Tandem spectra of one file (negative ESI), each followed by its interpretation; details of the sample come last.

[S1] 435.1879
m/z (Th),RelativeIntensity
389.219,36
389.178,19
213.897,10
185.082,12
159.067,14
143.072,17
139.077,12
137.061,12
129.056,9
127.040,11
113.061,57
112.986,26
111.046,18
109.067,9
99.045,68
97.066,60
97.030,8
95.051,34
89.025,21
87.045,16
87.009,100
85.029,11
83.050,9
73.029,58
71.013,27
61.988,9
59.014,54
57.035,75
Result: Ion formula C19H31O11-; adduct and structure open. (p = 0.93). RT 1.5 min. Energy setting: 28.

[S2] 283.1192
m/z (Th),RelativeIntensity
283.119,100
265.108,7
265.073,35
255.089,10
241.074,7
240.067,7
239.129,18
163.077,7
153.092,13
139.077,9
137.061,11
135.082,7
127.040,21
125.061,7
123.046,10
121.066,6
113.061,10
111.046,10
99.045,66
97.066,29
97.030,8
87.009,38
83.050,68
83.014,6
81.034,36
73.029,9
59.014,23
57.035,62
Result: Ion formula C14H19O6-; adduct and structure open. (p = 0.99). RT 1.5 min. Energy setting: 28.

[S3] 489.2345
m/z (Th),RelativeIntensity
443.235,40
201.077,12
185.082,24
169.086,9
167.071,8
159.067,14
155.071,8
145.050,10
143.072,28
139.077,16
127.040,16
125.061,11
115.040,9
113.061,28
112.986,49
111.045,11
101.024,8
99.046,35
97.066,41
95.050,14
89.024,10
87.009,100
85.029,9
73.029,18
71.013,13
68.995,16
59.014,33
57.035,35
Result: Ion formula C23H37O11-; adduct and structure open. (p = 0.98). RT 1.5 min. Energy setting: 28.

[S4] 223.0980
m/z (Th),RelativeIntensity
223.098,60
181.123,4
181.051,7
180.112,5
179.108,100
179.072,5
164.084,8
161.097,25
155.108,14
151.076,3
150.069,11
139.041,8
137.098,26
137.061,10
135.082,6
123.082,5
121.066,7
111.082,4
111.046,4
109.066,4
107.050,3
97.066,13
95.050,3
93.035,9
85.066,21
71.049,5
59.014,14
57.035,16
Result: C12H15O4-; most likely C12H16O4 as [M-H]-. No structure assigned. (p = 0.99). RT 1.5 min. Energy setting: 28.

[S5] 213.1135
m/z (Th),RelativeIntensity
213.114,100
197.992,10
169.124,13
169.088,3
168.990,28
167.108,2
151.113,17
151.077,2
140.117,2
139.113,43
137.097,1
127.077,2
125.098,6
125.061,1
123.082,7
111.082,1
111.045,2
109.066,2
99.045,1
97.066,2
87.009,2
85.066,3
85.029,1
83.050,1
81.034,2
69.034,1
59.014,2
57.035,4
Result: Ion formula C11H17O4-; adduct and structure open. (p = 1.00). RT 1.5 min. Energy setting: 28.

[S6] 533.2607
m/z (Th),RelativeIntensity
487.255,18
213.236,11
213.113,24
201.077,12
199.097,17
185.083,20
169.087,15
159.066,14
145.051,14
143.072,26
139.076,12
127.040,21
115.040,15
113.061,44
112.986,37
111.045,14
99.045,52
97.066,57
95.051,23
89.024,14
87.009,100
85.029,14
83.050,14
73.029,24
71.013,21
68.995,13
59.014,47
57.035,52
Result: Ion formula C25H41O12-; adduct and structure open. (p = 0.93). RT 1.5 min. Energy setting: 28.

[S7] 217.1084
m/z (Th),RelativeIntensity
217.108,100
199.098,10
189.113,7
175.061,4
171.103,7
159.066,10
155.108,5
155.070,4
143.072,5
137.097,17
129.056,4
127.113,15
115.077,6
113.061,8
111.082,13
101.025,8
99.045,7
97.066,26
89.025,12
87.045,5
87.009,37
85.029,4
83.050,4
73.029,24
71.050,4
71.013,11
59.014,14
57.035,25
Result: Ion formula C10H17O5-; adduct and structure open. (p = 0.99). RT 1.6 min. Energy setting: 28.

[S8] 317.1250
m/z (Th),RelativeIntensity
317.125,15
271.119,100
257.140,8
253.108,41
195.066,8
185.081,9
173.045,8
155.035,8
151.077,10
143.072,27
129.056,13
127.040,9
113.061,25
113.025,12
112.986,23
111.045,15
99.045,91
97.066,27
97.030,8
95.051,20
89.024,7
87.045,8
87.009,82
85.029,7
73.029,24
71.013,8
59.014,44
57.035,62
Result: Ion formula C14H21O8-; adduct and structure open. (p = 0.94). RT 1.6 min. Energy setting: 28.

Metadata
Organism or sample type: Mus musculus
Acquired on: Thermo Q Exactive HF hybrid Orbitrap
Preparation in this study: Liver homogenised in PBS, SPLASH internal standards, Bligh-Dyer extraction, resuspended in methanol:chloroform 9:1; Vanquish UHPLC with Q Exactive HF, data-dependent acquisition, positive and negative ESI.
Medium: standard chow diet
Material: liver
Data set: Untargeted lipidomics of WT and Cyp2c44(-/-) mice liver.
